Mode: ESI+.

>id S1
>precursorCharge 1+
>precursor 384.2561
135.0447, int 100 <C8H7O2+>
384.2553, int 20 <C24H34NO3+ (precursor)>
131.0497, int 17 <C9H7O+>
161.0605, int 10 <C10H9O2+>
136.0481, int 9
123.0448, int 5 <C7H7O2+>
175.0766, int 4 <C11H11O2+>
283.1720, int 4
149.0596, int 4 <C9H9O2+>
145.0654, int 4 <C10H9O+>
187.0759, int 4 <C12H11O2+ (C12H23NO lost)>
311.1662, int 3
103.0548, int 3 <C8H7+>
157.0675, int 3
Assignment: guineensine, C24H33NO3, [M+H]+, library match (level 2). SMILES CC(C)CNC(=O)C=CC=CCCCCCCC=Cc1ccc2c(c1)OCO2 Chain isomers are possible. Compound class: Organoheterocyclic compounds > Benzodioxoles. Elutes at 480 s.

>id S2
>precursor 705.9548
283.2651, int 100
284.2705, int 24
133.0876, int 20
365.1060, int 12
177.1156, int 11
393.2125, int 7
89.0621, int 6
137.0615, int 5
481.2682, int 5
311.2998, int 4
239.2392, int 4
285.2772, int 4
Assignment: Unknown. Elutes at 481 s.

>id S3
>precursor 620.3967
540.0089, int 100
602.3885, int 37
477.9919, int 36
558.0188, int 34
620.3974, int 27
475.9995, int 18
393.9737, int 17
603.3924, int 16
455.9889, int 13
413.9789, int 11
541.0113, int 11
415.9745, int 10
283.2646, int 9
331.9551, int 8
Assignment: No annotation. Elutes at 488 s.

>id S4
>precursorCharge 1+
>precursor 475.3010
307.1118, int 100 <C16H20O4P+ (C12H24 lost)>
363.1737, int 80 <C20H28O4P+ (C8H16 lost)>
251.0481, int 69
308.1160, int 18
364.1768, int 14
252.0509, int 12
419.2334, int 9 <C24H36O4P+ (C4H8 lost)>
251.0122, int 4
Assignment: Ion C28H44O4P+, likely [M+H]+ of C28H43O4P; structure open. Class: Organic phosphoric acids and derivatives. (p = 0.90). Elutes at 499 s.
Chance of each structure for C28H43O4P [M+H]+: bis(2,4-ditert-butylphenyl) hydrogen phosphate, CC(C)(C)c1ccc(OP(=O)(O)Oc2ccc(C(C)(C)C)cc2C(C)(C)C)c(C(C)(C)C)c1 0.30 | bis(2,6-ditert-butylphenyl) hydrogen phosphate, CC(C)(C)c1cccc(C(C)(C)C)c1OP(=O)(O)Oc1c(C(C)(C)C)cccc1C(C)(C)C 0.07 | CC(C)(C)CC(C)(C)c1ccc(OP(=O)(O)Oc2ccc(C(C)(C)CC(C)(C)C)cc2)cc1 0.04 | bis(3,5-ditert-butylphenyl) hydrogen phosphate, CC(C)(C)c1cc(OP(=O)(O)Oc2cc(C(C)(C)C)cc(C(C)(C)C)c2)cc(C(C)(C)C)c1 0.03 | something else 0.56

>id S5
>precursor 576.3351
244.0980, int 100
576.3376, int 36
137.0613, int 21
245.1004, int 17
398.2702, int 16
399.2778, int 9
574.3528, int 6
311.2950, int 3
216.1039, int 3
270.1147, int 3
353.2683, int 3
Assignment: No confident match or formula. Elutes at 507 s.

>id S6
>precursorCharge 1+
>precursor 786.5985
311.2968, int 100 <C20H39O2+>
184.0742, int 78
312.2993, int 20
133.0861, int 8
786.5971, int 7 <C44H85NO8P+ (precursor)>
185.0780, int 5
177.1127, int 4
313.3010, int 3
769.5743, int 2
89.0604, int 2
770.5761, int 1
124.9995, int 1
Assignment: Level 3: PC 36:2 | C44H84NO8P | [M+H]+. Elutes at 565 s.

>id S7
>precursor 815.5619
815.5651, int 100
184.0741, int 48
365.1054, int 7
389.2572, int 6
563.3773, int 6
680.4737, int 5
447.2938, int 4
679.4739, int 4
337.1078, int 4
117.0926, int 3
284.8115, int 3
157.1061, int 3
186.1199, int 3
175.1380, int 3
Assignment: No confident match or formula. Elutes at 619 s.

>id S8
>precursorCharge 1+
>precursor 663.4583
495.2693, int 100 <C30H40O4P+ (C12H24 lost)>
551.3331, int 67 <C34H48O4P+ (C8H16 lost)>
607.3947, int 38 <C38H56O4P+ (C4H8 lost)>
496.2698, int 34
439.2047, int 32 <C26H32O4P+>
552.3352, int 27
663.4611, int 18 <C42H64O4P+ (precursor)>
365.1093, int 15
608.4041, int 14
440.2128, int 11
553.3388, int 9
383.1404, int 7 <C22H24O4P+>
661.4467, int 6
135.0031, int 6
Assignment: Putatively Tris(2,4-di-tert-butylphenyl)phosphate (C42H63O4P, [M+H]+): CC(C)(C)c1ccc(OP(=O)(Oc2ccc(C(C)(C)C)cc2C(C)(C)C)Oc2ccc(C(C)(C)C)cc2C(C)(C)C)c(C(C)(C)C)c1. (Organic acids and derivatives > Organic phosphoric acids and derivatives). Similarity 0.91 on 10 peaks. Elutes at 710 s.

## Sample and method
Source given for the study: food metagenome
MS platform: maXis
Material: food
Extract: ethanol-water
Method: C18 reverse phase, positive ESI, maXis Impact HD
Project: GFOP - Food - Plate1-26;28
Keywords: Food, Global FoodOmics, GFOP, Beverage
